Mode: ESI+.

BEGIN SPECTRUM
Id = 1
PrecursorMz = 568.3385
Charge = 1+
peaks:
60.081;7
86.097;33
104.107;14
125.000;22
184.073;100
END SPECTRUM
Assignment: Fragments are those of a lysophosphatidylcholine. Mass fits LPC 22:6, C30H50NO7P, as [M+H]+. The chain is known only by its carbons and double bonds. Retention 2.8 min.
Annotated peaks: 184.073: C5H15NO4P+ | 125.000: C2H6O4P+ | 104.107: C5H14NO+ | 86.097: C5H12N+ | 60.081: C3H10N+

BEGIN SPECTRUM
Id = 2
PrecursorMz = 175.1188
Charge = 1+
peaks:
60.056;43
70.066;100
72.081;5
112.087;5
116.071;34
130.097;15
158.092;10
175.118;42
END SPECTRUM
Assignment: [M+H]+, C6H14N4O2, N=C(N)NCCCC(N)C(=O)O, Arginine [level 2]. (Carboxylic acids and derivatives). Retention 2.4 min.
Annotated peaks: 175.118: C6H15N4O2+ precursor | 158.092: C6H12N3O2+ (NH3 lost) | 130.097: C5H12N3O+ (CH3NO lost) | 116.071: C5H10NO2+ (piece *CCCC(N)C(=O)O) | 112.087: C5H10N3+ (CH5NO2 lost) | 72.081: C4H10N+ | 70.066: C4H8N+

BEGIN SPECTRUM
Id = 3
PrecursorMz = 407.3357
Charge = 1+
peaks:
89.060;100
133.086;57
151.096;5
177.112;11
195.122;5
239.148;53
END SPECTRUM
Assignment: Putatively Laureth-5 (C22H46O6, [M+H]+): CCCCCCCCCCCCOCCOCCOCCOCCOCCO Branching and double-bond position are not determined by this spectrum. (Organic oxygen compounds / Organooxygen compounds). Retention 3.0 min.
Annotated peaks: 239.148: C10H23O6+ | 195.122: C8H19O5+ | 151.096: C6H15O4+

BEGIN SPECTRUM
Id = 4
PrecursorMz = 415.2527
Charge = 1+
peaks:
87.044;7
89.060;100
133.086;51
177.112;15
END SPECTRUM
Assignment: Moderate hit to Nonaethylene glycol, OCCOCCOCCOCCOCCOCCOCCOCCOCCO; C18H38O10 as [M+H]+. The formula is firmer than the structure. (Organooxygen compounds). Retention 0.1 min.
Annotated peaks: 89.060: C4H9O2+ | 87.044: C4H7O2+

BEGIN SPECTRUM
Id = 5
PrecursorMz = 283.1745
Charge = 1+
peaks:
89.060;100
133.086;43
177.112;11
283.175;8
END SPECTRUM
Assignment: [M+H]+, C12H26O7, OCCOCCOCCOCCOCCOCCO, Hexaethylene glycol [level 2]. Belongs to Organic oxygen compounds / Organooxygen compounds. Retention 2.2 min.
Annotated peaks: 283.175: C12H27O7+ precursor | 89.060: C4H9O2+ (piece *CCOCCO)

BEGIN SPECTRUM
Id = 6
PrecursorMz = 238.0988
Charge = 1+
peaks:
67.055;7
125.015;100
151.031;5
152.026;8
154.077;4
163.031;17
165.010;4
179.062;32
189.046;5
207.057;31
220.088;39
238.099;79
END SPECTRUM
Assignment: [M+H]+ of Ketamine (C13H16ClNO); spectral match. c1ccc(C2(NC)CCCCC2=O)c(Cl)c1. (Benzene and substituted derivatives). Retention 2.8 min.
Annotated peaks: 238.099: C13H17ClNO+ precursor | 220.088: C13H15ClN+ (H2O lost) | 207.057: C12H12ClO+ (CH5N lost) | 189.046: C12H10Cl+ (CH7NO lost) | 179.062: C11H12Cl+ (C2H5NO lost) | 165.010: C9H6ClO+ (C4H11N lost) | 163.031: C10H8Cl+ (C3H9NO lost) | 152.026: C8H7ClN+ (C5H10O lost) | 151.031: C9H8Cl+ (C4H9NO lost) | 125.015: C7H6Cl+ chlorobenzyl | 67.055: C5H7+

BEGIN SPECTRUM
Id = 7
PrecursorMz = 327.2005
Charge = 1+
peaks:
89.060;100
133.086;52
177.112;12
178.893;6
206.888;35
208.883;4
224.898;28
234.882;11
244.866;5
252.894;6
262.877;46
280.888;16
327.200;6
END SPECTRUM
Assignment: [M+H]+ of C14H30O8: heptaethylene glycol, OCCOCCOCCOCCOCCOCCOCCO, or an isomer much like it. Likely class: Organooxygen compounds. Estimated probability 0.92. Retention 0.2 min.
Ranked candidates for C14H30O8 [M+H]+: heptaethylene glycol, OCCOCCOCCOCCOCCOCCOCCO, p=0.31 | not listed, p=0.69
Annotated peaks: 327.200: C14H31O8+ precursor | 89.060: C4H9O2+

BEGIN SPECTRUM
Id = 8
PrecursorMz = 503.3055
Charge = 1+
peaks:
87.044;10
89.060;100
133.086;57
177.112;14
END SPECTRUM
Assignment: Neutral formula C22H46O12 ([M+H]+); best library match undecaethylene glycol, SMILES OCCOCCOCCOCCOCCOCCOCCOCCOCCOCCOCCO. Class: Organic oxygen compounds / Organooxygen compounds. Retention 2.2 min.
Annotated peaks: 89.060: C4H9O2+ (piece *CCOCCO) | 87.044: C4H7O2+

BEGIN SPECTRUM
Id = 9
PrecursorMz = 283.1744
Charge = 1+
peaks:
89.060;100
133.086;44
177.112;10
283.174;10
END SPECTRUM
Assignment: Hexaethylene glycol, C12H26O7, [M+H]+, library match (level 2). SMILES OCCOCCOCCOCCOCCOCCO. (Organooxygen compounds). Retention 2.5 min.
Annotated peaks: 283.174: C12H27O7+ precursor | 89.060: C4H9O2+ (piece *CCOCCO)

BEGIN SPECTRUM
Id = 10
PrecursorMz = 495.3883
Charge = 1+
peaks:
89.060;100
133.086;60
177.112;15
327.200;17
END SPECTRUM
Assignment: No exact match. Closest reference: Laureth-5, CCCCCCCCCCCCOCCOCCOCCOCCOCCO ([M+H]+ 407.3367), shifted by +88.0524 (+C4H8O2). Likely C26H54O8, observed as [M+H]+. Treat the relationship as a lead only. Retention 3.0 min.
Annotated peaks: 327.200: C14H31O8+ | 89.060: C4H9O2+

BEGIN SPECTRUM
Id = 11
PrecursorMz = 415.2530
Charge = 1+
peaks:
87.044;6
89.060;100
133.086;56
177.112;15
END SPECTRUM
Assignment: [M+H]+ of C18H38O10. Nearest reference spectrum Nonaethylene glycol, OCCOCCOCCOCCOCCOCCOCCOCCOCCO; the fit is partial, so an isomer is as likely. Class: Organic oxygen compounds > Organooxygen compounds. Retention 2.1 min.
Annotated peaks: 89.060: C4H9O2+ | 87.044: C4H7O2+

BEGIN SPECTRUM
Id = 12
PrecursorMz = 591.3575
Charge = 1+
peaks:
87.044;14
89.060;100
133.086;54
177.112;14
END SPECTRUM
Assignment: Neutral formula C26H54O14 ([M+H]+); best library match HO-PEG13-OH, SMILES OCCOCCOCCOCCOCCOCCOCCOCCOCCOCCOCCOCCOCCO. Stereochemistry is not determined. Retention 2.2 min.
Annotated peaks: 89.060: C4H9O2+ (piece *CCOCCO) | 87.044: C4H7O2+

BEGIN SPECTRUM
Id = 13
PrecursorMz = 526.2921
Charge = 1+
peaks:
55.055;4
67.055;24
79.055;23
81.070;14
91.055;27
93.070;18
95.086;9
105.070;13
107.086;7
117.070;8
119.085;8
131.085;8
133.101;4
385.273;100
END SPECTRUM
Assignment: Fragments are those of a lysophosphatidylethanolamine. Mass fits LPE 22:6, C27H44NO7P, as [M+H]+. Retention 2.8 min.
Annotated peaks: 131.085: C10H11+ | 119.085: C9H11+ | 117.070: C9H9+ | 107.086: C8H11+ | 105.070: C8H9+ | 95.086: C7H11+ | 93.070: C7H9+ | 91.055: C7H7+ | 81.070: C6H9+ | 79.055: C6H7+ | 67.055: C5H7+ | 55.055: C4H7+

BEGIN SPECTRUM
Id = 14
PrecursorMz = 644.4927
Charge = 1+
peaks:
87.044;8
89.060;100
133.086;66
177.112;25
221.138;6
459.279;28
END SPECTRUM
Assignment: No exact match. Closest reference: Polidocanol, CCCCCCCCCCCCOCCOCCOCCOCCOCCOCCOCCOCCOCCO ([M+NH4]+ 600.4681), shifted by +44.0262 (+C2H4O). So [M+NH4]+ of C32H66O11. Treat the relationship as a lead only. Retention 3.0 min.
Annotated peaks: 459.279: C20H43O11+ | 221.138: C10H21O5+ | 89.060: C4H9O2+ | 87.044: C4H7O2+

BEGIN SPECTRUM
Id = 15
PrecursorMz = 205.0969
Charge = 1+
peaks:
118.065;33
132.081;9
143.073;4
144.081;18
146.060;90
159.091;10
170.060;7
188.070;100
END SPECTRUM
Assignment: Neutral formula C11H12N2O2 ([M+H]+); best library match Tryptophan, SMILES NC(Cc1c[nH]c2ccccc12)C(=O)O. (Indoles and derivatives). Retention 2.3 min.
Annotated peaks: 188.070: C11H10NO2+ (NH3 lost) | 170.060: C11H8NO+ (H2O + NH3 lost) | 159.091: C10H11N2+ tryptophan immonium | 146.060: C9H8NO+ (C2H5NO lost) | 144.081: C10H10N+ (CH3NO2 lost) | 132.081: C9H10N+ (piece *Cc1c[nH]c2ccccc12) | 118.065: C8H8N+ (piece *c1c[nH]c2ccccc12)

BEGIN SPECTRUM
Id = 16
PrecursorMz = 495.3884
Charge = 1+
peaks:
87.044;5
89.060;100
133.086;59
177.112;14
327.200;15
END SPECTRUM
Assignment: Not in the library, but it fragments like Laureth-5 (CCCCCCCCCCCCOCCOCCOCCOCCOCCO) offset by +88.0524 = +C4H8O2. So [M+H]+ of C26H54O8. The scaffold is a hypothesis. Retention 0.0 min.
Annotated peaks: 327.200: C14H31O8+ | 89.060: C4H9O2+

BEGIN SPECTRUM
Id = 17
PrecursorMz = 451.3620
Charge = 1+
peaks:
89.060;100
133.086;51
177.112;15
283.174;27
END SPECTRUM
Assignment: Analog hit: Laureth-5 | CCCCCCCCCCCCOCCOCCOCCOCCOCCO | [M+H]+ | delta +44.0262 | +C2H4O. So [M+H]+ of C24H50O7. The formula is firmer than the structure. Retention 3.1 min.
Annotated peaks: 283.174: C12H27O7+

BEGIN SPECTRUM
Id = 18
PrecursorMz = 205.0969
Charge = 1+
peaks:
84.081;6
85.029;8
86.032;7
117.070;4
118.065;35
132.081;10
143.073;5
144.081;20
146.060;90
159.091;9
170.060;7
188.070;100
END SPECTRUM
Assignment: Tryptophan, C11H12N2O2, [M+H]+, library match (level 2). SMILES NC(Cc1c[nH]c2ccccc12)C(=O)O. Class: Indoles and derivatives. Retention 0.9 min.
Annotated peaks: 188.070: C11H10NO2+ (NH3 lost) | 170.060: C11H8NO+ (H2O + NH3 lost) | 159.091: C10H11N2+ tryptophan immonium | 146.060: C9H8NO+ (C2H5NO lost) | 144.081: C10H10N+ (CH3NO2 lost) | 132.081: C9H10N+ (piece *Cc1c[nH]c2ccccc12) | 118.065: C8H8N+ (piece *c1c[nH]c2ccccc12) | 117.070: C9H9+ (C2H4N2O2 lost)

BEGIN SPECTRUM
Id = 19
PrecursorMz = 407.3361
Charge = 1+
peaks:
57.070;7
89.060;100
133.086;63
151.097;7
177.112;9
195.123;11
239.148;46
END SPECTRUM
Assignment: [M+H]+ of Laureth-5 (C22H46O6); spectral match. CCCCCCCCCCCCOCCOCCOCCOCCOCCO Branching and double-bond position are not determined by this spectrum. Belongs to Organic oxygen compounds > Organooxygen compounds. Retention 0.2 min.
Annotated peaks: 239.148: C10H23O6+ | 195.123: C8H19O5+ | 151.097: C6H15O4+ | 57.070: C4H9+

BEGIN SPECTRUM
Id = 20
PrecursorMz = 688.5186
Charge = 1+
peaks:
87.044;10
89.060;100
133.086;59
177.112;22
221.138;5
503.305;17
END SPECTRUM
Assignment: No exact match. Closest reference: Polidocanol, CCCCCCCCCCCCOCCOCCOCCOCCOCCOCCOCCOCCOCCO ([M+NH4]+ 600.4681), shifted by +88.0524 (+C4H8O2). That gives C34H70O12 ([M+NH4]+). Treat the relationship as a lead only. Retention 2.9 min.
Annotated peaks: 503.305: C22H47O12+ | 221.138: C10H21O5+ | 89.060: C4H9O2+ | 87.044: C4H7O2+

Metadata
Acquired on: q-exactive plus
Run type: pooled QC
Study: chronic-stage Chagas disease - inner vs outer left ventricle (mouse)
